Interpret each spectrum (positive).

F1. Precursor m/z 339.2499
# INTENSE (> 50 %)
89.060,339.250 [C18H36NaO4+ precursor]
# MODERATE (15–50 %)
71.086 [C5H11+],133.086,195.122
# FAINT (≤ 15 %)
57.071 [C4H9+],69.070 [C5H9+],72.089,81.070 [C6H9+],83.086 [C6H11+],85.102 [C6H13+],90.063,95.086 [C7H11+],107.070 [C4H11O3+],109.101 [C8H13+],121.101,134.089,151.096 [C6H15O4+],177.112,196.126,321.263,322.266
Assignment: Ion C18H36NaO4+, likely [M+Na]+ of C18H36O4; structure open. Eluted at 5.0 min.

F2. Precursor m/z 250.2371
# INTENSE (> 50 %)
71.086 [C5H11+],89.060,107.070 [C4H11O3+]
# MODERATE (15–50 %)
57.071 [C4H9+],85.102 [C6H13+],149.023,233.211 [C13H29O3+ (NH3 lost)]
# FAINT (≤ 15 %)
72.089,90.063,95.086,108.074,234.214
Assignment: Ion C13H32NO3+, likely [M+NH4]+ of C13H28O3; structure open. Class: Organooxygen compounds. Eluted at 5.0 min.
Structure candidates for C13H28O3 [M+NH4]+, most likely first: 2-(2-nonoxyethoxy)ethanol, CCCCCCCCCOCCOCCO 0.41 | 2-[2-(7-methyloctoxy)ethoxy]ethanol, CC(C)CCCCCCOCCOCCO 0.09 | 2-[2-(6-methyloctoxy)ethoxy]ethanol, CCC(C)CCCCCOCCOCCO 0.04 | something else 0.46

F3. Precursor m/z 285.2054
# INTENSE (> 50 %)
67.055 [C5H7+],85.065 [C5H9O+],113.060 [C6H9O2+]
# MODERATE (15–50 %)
57.071 [C4H9+],81.070 [C6H9+],95.049 [C6H7O+],95.086 [C7H11+],125.060 [C7H9O2+],131.070 [C6H11O3+],149.059 [C9H9O2+],211.132 [C12H19O3+ (C4H10O lost)]
# FAINT (≤ 15 %)
69.070 [C5H9+],83.086 [C6H11+],109.065 [C7H9O+],109.101 [C8H13+],126.063,137.132 [C10H17+],198.221,212.136,226.180,251.200,267.195 [C16H27O3+ (H2O lost)]
Assignment: Composition C16H29O4+; not identified further. Eluted at 5.0 min.

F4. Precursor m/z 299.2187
# INTENSE (> 50 %)
299.219 [C15H32NaO4+ precursor]
# MODERATE (15–50 %)
95.086 [C7H11+],109.101 [C8H13+],282.279
# FAINT (≤ 15 %)
57.071 [C4H9+],67.055 [C5H7+],69.070 [C5H9+],71.086 [C5H11+],81.070 [C6H9+],83.086 [C6H11+],85.102 [C6H13+],93.070 [C7H9+],97.101 [C7H13+],100.076,107.086 [C8H11+],111.117 [C8H15+],121.101,123.117,127.112 [C8H15O+],133.101 [C10H13+],135.117,265.216
Assignment: Ion C15H32NaO4+, likely [M+Na]+ of C15H32O4; structure open. This ion alone may not settle the call. Eluted at 5.0 min.

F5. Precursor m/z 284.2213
# INTENSE (> 50 %)
67.055 [C5H7+],85.065 [C5H9O+],113.060 [C6H9O2+],125.060 [C7H9O2+],211.132 [C12H19O3+ (C4H11N lost)]
# MODERATE (15–50 %)
57.071 [C4H9+],81.070 [C6H9+],95.049 [C6H7O+],95.086 [C7H11+],109.065 [C7H9O+],131.070 [C6H11O3+],149.059 [C9H9O2+],267.195 [C16H27O3+ (NH3 lost)]
# FAINT (≤ 15 %)
69.070 [C5H9+],83.086 [C6H11+],109.101 [C8H13+],155.070 [C8H11O3+],173.063,181.122 [C11H17O2+],193.122,212.136,251.200
Assignment: Ion C16H30NO3+, likely [M+NH4]+ of C16H26O3; structure open. Eluted at 5.0 min.

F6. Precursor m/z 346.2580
# INTENSE (> 50 %)
67.055 [C5H7+],81.070 [C6H9+],85.065 [C5H9O+],95.086 [C7H11+],113.060 [C6H9O2+],163.148 [C12H19+],181.158 [C12H21O+],199.169 [C12H23O2+]
# MODERATE (15–50 %)
55.055 [C4H7+],57.071 [C4H9+],69.070 [C5H9+],83.086 [C6H11+],95.049 [C6H7O+],97.101 [C7H13+],107.086 [C8H11+],109.101 [C8H13+],111.044 [C6H7O2+],121.101,129.055 [C6H9O3+],131.070 [C6H11O3+],265.216 [C17H29O2+ (CH7NO3 lost)],311.221
Assignment: Ion C18H36NO5+, likely [M+NH4]+ of C18H32O5; structure open. Eluted at 5.1 min.

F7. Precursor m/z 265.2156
# INTENSE (> 50 %)
57.071 [C4H9+]
# MODERATE (15–50 %)
67.055 [C5H7+],69.070 [C5H9+],71.086 [C5H11+],81.070 [C6H9+],83.086 [C6H11+],85.065 [C5H9O+],85.102 [C6H13+],93.070 [C7H9+],95.086 [C7H11+],107.086 [C8H11+],109.101 [C8H13+],121.101,123.117,135.117,137.096 [C9H13O+],147.117 [C11H15+],165.127 [C11H17O+],207.116,225.127,249.185 [C16H25O2+ (CH4 lost)],265.216 [C17H29O2+ precursor]
Assignment: Composition C17H29O2+; not identified further. Possibly an in-source product of F6. Eluted at 5.1 min.

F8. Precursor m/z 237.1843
# INTENSE (> 50 %)
57.071 [C4H9+]
# MODERATE (15–50 %)
81.070 [C6H9+],95.086 [C7H11+],109.101 [C8H13+],121.101,123.080 [C8H11O+],137.096 [C9H13O+],165.091 [C10H13O2+ (C5H12 lost)],237.185 [C15H25O2+ precursor]
# FAINT (≤ 15 %)
69.070 [C5H9+],83.086 [C6H11+],85.065 [C5H9O+],93.070 [C7H9+],107.086 [C8H11+],109.065 [C7H9O+],123.117,135.117,151.075 [C9H11O2+ (C6H14 lost)],151.111 [C10H15O+ (C5H10O lost)],154.122,219.174 [C15H23O+ (H2O lost)],221.153 [C14H21O2+ (CH4 lost)]
Assignment: Composition C15H25O2+; not identified further. Eluted at 5.1 min.

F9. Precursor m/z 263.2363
# INTENSE (> 50 %)
57.071 [C4H9+],71.086 [C5H11+],85.102 [C6H13+]
# MODERATE (15–50 %)
67.055 [C5H7+],69.070 [C5H9+],81.070 [C6H9+],85.065 [C5H9O+],89.060,93.070 [C7H9+],95.086 [C7H11+],107.070,107.086 [C8H11+],109.101 [C8H13+],119.086 [C9H11+],121.101,123.117,133.101 [C10H13+],135.117,147.117 [C11H15+],245.226 [C18H29+ (H2O lost)],263.236 [C18H31O+ precursor]
# FAINT (≤ 15 %)
165.127 [C11H17O+ (C7H14 lost)]
Assignment: Composition C18H31O+; not identified further. Eluted at 5.1 min.
Structure candidates, most likely first: CCC=CCC=CCC=CCCC(=O)CCCCC as [M+H]+ (in silico) 0.05 | 11-(3-pentyloxiran-2-yl)undec-9-enal, CCCCCC1OC1CC=CCCCCCCCC=O as [M+H-H2O]+ 0.04 | something else 0.91

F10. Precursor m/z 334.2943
# INTENSE (> 50 %)
57.071 [C4H9+],69.070 [C5H9+],71.086 [C5H11+],81.070 [C6H9+],83.086 [C6H11+],95.086 [C7H11+],97.101 [C7H13+],109.101 [C8H13+],211.205
# MODERATE (15–50 %)
55.055 [C4H7+],67.055 [C5H7+],85.102,89.060,111.117,123.080,123.117,199.133,245.226 [C18H29+ (H11NO4 lost)],263.236 [C18H31O+ (H9NO3 lost)],281.247 [C18H33O2+ (2 H2O + NH3 lost)],299.257,317.210
Assignment: Tentative: 9,10-Dihydroxystearic acid (C18H36O4, [M+NH4]+), CCCCCCCCC(O)C(O)CCCCCCCC(=O)O, or a close isomer. Chain, branch and double-bond positions are not determined. Eluted at 5.1 min.

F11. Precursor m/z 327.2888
# INTENSE (> 50 %)
57.071 [C4H9+],67.055 [C5H7+],69.070 [C5H9+],81.070 [C6H9+],83.086 [C6H11+],95.016,95.086 [C7H11+],97.101 [C7H13+],109.101 [C8H13+],121.101
# MODERATE (15–50 %)
55.055 [C4H7+],71.086 [C5H11+],85.102 [C6H13+],93.070 [C7H9+],107.086 [C8H11+],111.117 [C8H15+],123.117,135.117,147.117 [C11H15+],149.132 [C11H17+],268.299,291.268
Assignment: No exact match. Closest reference: FA 18:1 ([M+H]+ 283.2632), shifted by +44.0262 (+C2H4O). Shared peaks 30, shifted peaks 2. Ion C20H39O3+, neutral C20H38O3. The link is tentative. Eluted at 5.1 min.

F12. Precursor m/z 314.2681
# INTENSE (> 50 %)
57.071 [C4H9+],67.055 [C5H7+],71.086 [C5H11+],81.070 [C6H9+],83.086 [C6H11+],95.086 [C7H11+],109.101 [C8H13+],121.101,141.127 [C9H17O+],279.231 [C18H31O2+ (H2O + NH3 lost)]
# MODERATE (15–50 %)
55.055 [C4H7+],69.070 [C5H9+],85.065 [C5H9O+],93.070 [C7H9+],97.101 [C7H13+],113.060 [C6H9O2+],123.117,141.091 [C8H13O2+],159.101 [C8H15O3+],183.138 [C11H19O2+],295.226,296.230
Assignment: Composition C18H36NO3+; not identified further. Eluted at 5.1 min.

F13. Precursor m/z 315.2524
# INTENSE (> 50 %)
57.071 [C4H9+],67.055 [C5H7+],71.086 [C5H11+],81.070 [C6H9+],83.086 [C6H11+],95.086 [C7H11+],109.101 [C8H13+],141.127 [C9H17O+]
# MODERATE (15–50 %)
55.055 [C4H7+],69.070 [C5H9+],85.065 [C5H9O+],93.070 [C7H9+],111.081 [C7H11O+],113.060 [C6H9O2+],121.101,123.117,127.075 [C7H11O2+],131.070 [C6H11O3+],141.091 [C8H13O2+],159.101 [C8H15O3+],183.138 [C11H19O2+],279.231 [C18H31O2+ (2 H2O lost)]
Assignment: Ion C18H35O4+, likely [M+H]+ of C18H34O4; structure open. Eluted at 5.1 min.

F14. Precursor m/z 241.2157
# INTENSE (> 50 %)
69.070 [C5H9+],95.086 [C7H11+],109.101 [C8H13+]
# MODERATE (15–50 %)
55.055 [C4H7+],57.071 [C4H9+],67.055 [C5H7+],81.070 [C6H9+],83.086 [C6H11+],85.065 [C5H9O+],97.101 [C7H13+],99.081 [C6H11O+],107.086 [C8H11+],121.101,123.117,135.117,149.132,163.148 [C12H19+ (C3H10O2 lost)],173.096,187.111,200.201,205.195 [C15H25+ (2 H2O lost)],241.216 [C15H29O2+ precursor]
Assignment: Composition C15H29O2+; not identified further. Eluted at 5.2 min.

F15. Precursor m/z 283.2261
# INTENSE (> 50 %)
57.071 [C4H9+],69.070 [C5H9+],81.070 [C6H9+],83.086 [C6H11+],95.086 [C7H11+],109.101 [C8H13+],265.216 [C17H29O2+ (H2O lost)]
# MODERATE (15–50 %)
55.055 [C4H7+],67.055 [C5H7+],71.050 [C4H7O+],71.086 [C5H11+],85.065 [C5H9O+],93.070 [C7H9+],97.101 [C7H13+],107.086 [C8H11+],121.101,123.117,135.117,149.132 [C11H17+],239.200 [C15H27O2+ (C2H4O lost)],243.135,266.112
Assignment: Composition C17H31O3+; not identified further. Eluted at 5.2 min.

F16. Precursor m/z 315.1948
# INTENSE (> 50 %)
187.111 [C13H15O+],315.195 [C20H27O3+ precursor]
# MODERATE (15–50 %)
67.055 [C5H7+],81.070 [C6H9+],95.086 [C7H11+],113.060 [C6H9O2+],188.115
# FAINT (≤ 15 %)
57.071 [C4H9+],69.070 [C5H9+],83.086 [C6H11+],85.065 [C5H9O+],95.049 [C6H7O+],107.086 [C8H11+],109.101 [C8H13+],123.117,127.075 [C7H11O2+],131.070 [C6H11O3+],145.086 [C7H13O3+],199.111 [C14H15O+],213.127 [C15H17O+],227.142 [C16H19O+ (C4H8O2 lost)],269.189 [C19H25O+ (CH2O2 lost)]
Assignment: Composition C20H27O3+; not identified further. Class: Prenol lipids. Eluted at 5.2 min.

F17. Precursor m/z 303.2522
# INTENSE (> 50 %)
57.071 [C4H9+],69.070 [C5H9+],81.070 [C6H9+],83.086 [C6H11+],95.086 [C7H11+],97.101 [C7H13+],109.101 [C8H13+],217.195 [C16H25+ (CH10O4 lost)]
# MODERATE (15–50 %)
55.055 [C4H7+],67.055 [C5H7+],85.102 [C6H13+],107.086 [C8H11+],111.117 [C8H15+],113.096 [C7H13O+],119.086 [C9H11+],121.101,123.117,127.112 [C8H15O+],133.101 [C10H13+],135.117,147.117 [C11H15+],235.205 [C16H27O+ (CH8O3 lost)]
Assignment: Ion C17H35O4+, likely [M+H]+ of C17H34O4; structure open. Eluted at 5.2 min.

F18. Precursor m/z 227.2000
# INTENSE (> 50 %)
81.070 [C6H9+],95.086 [C7H11+],109.101 [C8H13+]
# MODERATE (15–50 %)
55.055 [C4H7+],57.034 [C3H5O+],57.071 [C4H9+],67.055 [C5H7+],69.070 [C5H9+],71.050 [C4H7O+],71.086 [C5H11+],83.086 [C6H11+],85.065 [C5H9O+],90.977,97.101 [C7H13+],99.081 [C6H11O+],121.101,123.117,175.148 [C13H19+ (CH8O2 lost)],193.158 [C13H21O+ (CH6O lost)]
# FAINT (≤ 15 %)
113.096 [C7H13O+],135.117,191.179 [C14H23+ (2 H2O lost)]
Assignment: Ion C14H27O2+, likely [M+H]+ of C14H26O2; structure open. Eluted at 5.3 min.

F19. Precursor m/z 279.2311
# INTENSE (> 50 %)
57.071 [C4H9+],69.070 [C5H9+],81.070 [C6H9+],95.086 [C7H11+],109.101 [C8H13+]
# MODERATE (15–50 %)
67.055 [C5H7+],71.086 [C5H11+],83.086 [C6H11+],85.102 [C6H13+],93.070 [C7H9+],107.086 [C8H11+],119.086 [C9H11+],121.101,123.117,133.101 [C10H13+],135.117,137.096 [C9H13O+],149.132 [C11H17+],223.075,245.226,263.236,279.231 [C18H31O2+ precursor]
Assignment: Composition C18H31O2+; not identified further. Eluted at 5.3 min.

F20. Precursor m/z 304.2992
# INTENSE (> 50 %)
91.055 [C7H7+],304.299 [C21H38N+ precursor]
# MODERATE (15–50 %)
58.066 [C3H8N+],212.237 [C14H30N+ (C7H8 lost)]
# FAINT (≤ 15 %)
57.071 [C4H9+],69.070 [C5H9+],71.086,81.070,83.086,89.060,92.058,95.086 [C7H11+],97.101,99.044,109.101 [C8H13+],213.240,287.199
Assignment: [M]+ of C21H38N: Benzododecinium, CCCCCCCCCCCC[N+](C)(C)Cc1ccccc1, or an isomer much like it. Class: Benzene and substituted derivatives. Eluted at 5.3 min.
Structure candidates for C21H38N [M]+, most likely first: Benzododecinium, CCCCCCCCCCCC[N+](C)(C)Cc1ccccc1 0.91 | something else 0.09

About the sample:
MS platform: Q Exactive
Run type: blank
Project: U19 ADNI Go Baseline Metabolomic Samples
Tags: plasma
MassIVE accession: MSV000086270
